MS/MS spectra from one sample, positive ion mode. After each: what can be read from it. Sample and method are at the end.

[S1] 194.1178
m=77.038 h=3
m=79.056 h=3
m=90.906 h=3
m=98.098 h=10 = C6H12N+ (C5H4O2 lost)
m=105.070 h=5 = C8H9+ (C3H7NO2 lost)
m=107.050 h=61 = C7H7O+ (C4H9NO lost)
m=108.053 h=3
m=109.055 h=3
m=132.905 h=2
m=135.045 h=100 = C8H7O2+ (C3H9N lost)
m=136.049 h=8
m=168.925 h=4
m=174.148 h=3
m=176.987 h=3
m=194.120 h=4 = precursor
Annotation?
The ion is C11H16NO2+. Estimated probability 1.00. Observed at 0.2 min.
Ranked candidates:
- (4-carboxyphenyl)methyl-trimethylazanium, C[N+](C)(C)Cc1ccc(C(=O)O)cc1 as [M]+ 0.14
- 2-phenyl-2-(trimethylazaniumyl)acetate, C[N+](C)(C)C(C(=O)[O-])c1ccccc1 as [M+H]+ 0.03
- C[N+](C)(C)CC(=O)c1ccc(O)cc1 as [M]+ (in silico) 0.03
- none of these 0.80

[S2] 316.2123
m=81.072 h=12 = C6H9+
m=84.081 h=9 = C5H10N+
m=95.083 h=3
m=102.092 h=100 = C5H12NO+
m=103.095 h=10
m=115.040 h=12 = C5H7O3+
m=123.118 h=29 = C9H15+
m=124.124 h=2
m=128.108 h=11 = C7H14NO+
m=316.213 h=23 = precursor
What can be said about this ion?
Likely formula C16H29NO5 ([M+H]+, ion C16H30NO5+). Estimated probability 0.91. Observed at 2.6 min.
Ranked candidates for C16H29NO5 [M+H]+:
- COC(=O)CCC(=O)OCCN1C(C)(C)CC(O)CC1(C)C 0.11
- CC1(C)CC(OC(=O)CCCC(=O)O)CC(C)(C)N1CCO (in silico) 0.03
- COC(=O)CCC(=O)OC1CC(C)(C)N(CCO)C(C)(C)C1 (in silico) 0.03
- none of these 0.83

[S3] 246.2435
m=70.067 h=2
m=85.101 h=2 = C6H13+
m=88.077 h=7
m=89.079 h=1
m=102.092 h=3
m=106.088 h=9
m=110.977 h=1
m=124.088 h=3
m=172.115 h=1
m=184.209 h=4
m=202.217 h=5 = C12H28NO+ (C2H4O lost)
m=228.233 h=23 = C14H30NO+ (H2O lost)
m=229.234 h=4
m=244.204 h=5
m=246.243 h=100 = precursor
What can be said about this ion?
The ion is C14H32NO2+. Estimated probability 1.00. Observed at 4.6 min.

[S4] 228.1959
m=67.056 h=18 = C5H7+
m=69.073 h=8
m=79.057 h=12
m=81.072 h=48 = C6H9+
m=83.088 h=11 = C6H11+
m=93.070 h=9 = C7H9+
m=95.053 h=5
m=95.087 h=100 = C7H11+
m=96.090 h=5
m=97.102 h=6 = C7H13+
m=97.990 h=5
m=105.070 h=7 = C8H9+
m=107.087 h=9 = C8H11+
m=109.101 h=42 = C8H13+
m=119.088 h=5 = C9H11+
m=123.118 h=5 = C9H15+
m=133.101 h=9 = C10H13+ (C3H13NO2 lost)
m=149.012 h=5
Best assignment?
The ion is C13H26NO2+. Estimated probability 1.00. Observed at 5.1 min.

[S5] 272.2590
m=70.067 h=3
m=71.088 h=2
m=72.080 h=3
m=86.062 h=11 = C4H8NO+
m=88.077 h=3
m=100.077 h=15 = C5H10NO+
m=106.084 h=4
m=118.086 h=4
m=254.201 h=2
m=254.249 h=100 = C16H32NO+ (H2O lost)
m=255.251 h=21
m=256.262 h=7
m=272.259 h=24 = precursor
Identity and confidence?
Likely formula C16H33NO2 ([M+H]+, ion C16H34NO2+). Estimated probability 0.81. Observed at 5.4 min.
Ranked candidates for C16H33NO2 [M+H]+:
- CCCCCCCCCCCCN1CCOC(O)C1 (in silico) 0.11
- none of these 0.89

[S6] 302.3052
m=88.076 h=4 = C4H10NO+
m=98.979 h=3
m=106.087 h=3 = C4H12NO2+
m=258.281 h=5 = C16H36NO+ (C2H4O lost)
m=284.296 h=14 = C18H38NO+ (H2O lost)
m=302.305 h=100 = precursor
What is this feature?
Likely formula C18H39NO2 ([M+H]+, ion C18H40NO2+). Estimated probability 0.93. Observed at 5.9 min.
Ranked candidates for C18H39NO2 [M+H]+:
- 2,2'-(Tetradecylimino)diethanol, CCCCCCCCCCCCCCN(CCO)CCO 0.39
- none of these 0.61

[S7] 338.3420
m=69.072 h=46 = C5H9+
m=81.071 h=43 = C6H9+
m=83.087 h=96 = C6H11+
m=93.071 h=46 = C7H9+
m=95.087 h=75 = C7H11+
m=97.066 h=54 = C6H9O+
m=97.102 h=100 = C7H13+
m=100.077 h=61 = C5H10NO+
m=107.087 h=59 = C8H11+
m=109.102 h=48 = C8H13+
m=111.081 h=54 = C7H11O+
m=114.092 h=56 = C6H12NO+
m=121.102 h=66 = C9H13+
m=125.097 h=40 = C8H13O+
m=135.117 h=97 = C10H15+
m=149.133 h=68 = C11H17+
m=303.305 h=46 = C22H39+ (H2O + NH3 lost)
m=338.342 h=67 = precursor
Annotation?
The ion is C22H44NO+. Likely class: Fatty Acyls. Estimated probability 1.00. Observed at 9.2 min.

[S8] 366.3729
m=82.946 h=7
m=284.296 h=100 = C18H38NO+ (C6H10 lost)
m=285.299 h=32
m=307.150 h=5
m=366.371 h=21 = precursor
Identity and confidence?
The ion is C24H48NO+. Estimated probability 0.96. Observed at 9.6 min.

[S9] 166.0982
m=83.061 h=27 = C4H7N2+ (C4H5NO lost)
m=107.062 h=9 = C6H7N2+ (C2H5NO lost)
m=108.082 h=3
m=120.082 h=4
m=121.088 h=10
m=122.091 h=3
m=124.088 h=100 = C6H10N3+ (C2H2O lost)
m=125.087 h=6
m=134.095 h=4
m=136.112 h=4
m=137.085 h=3
m=148.086 h=26 = C8H10N3+ (H2O lost)
m=148.111 h=5
m=149.090 h=4
m=149.120 h=5
m=164.145 h=3
Annotation?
Likely formula C8H11N3O ([M+H]+, ion C8H12N3O+). Estimated probability 0.96. Observed at 12.1 min.

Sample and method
MS platform: maXis
This injection: run type: blank
Study: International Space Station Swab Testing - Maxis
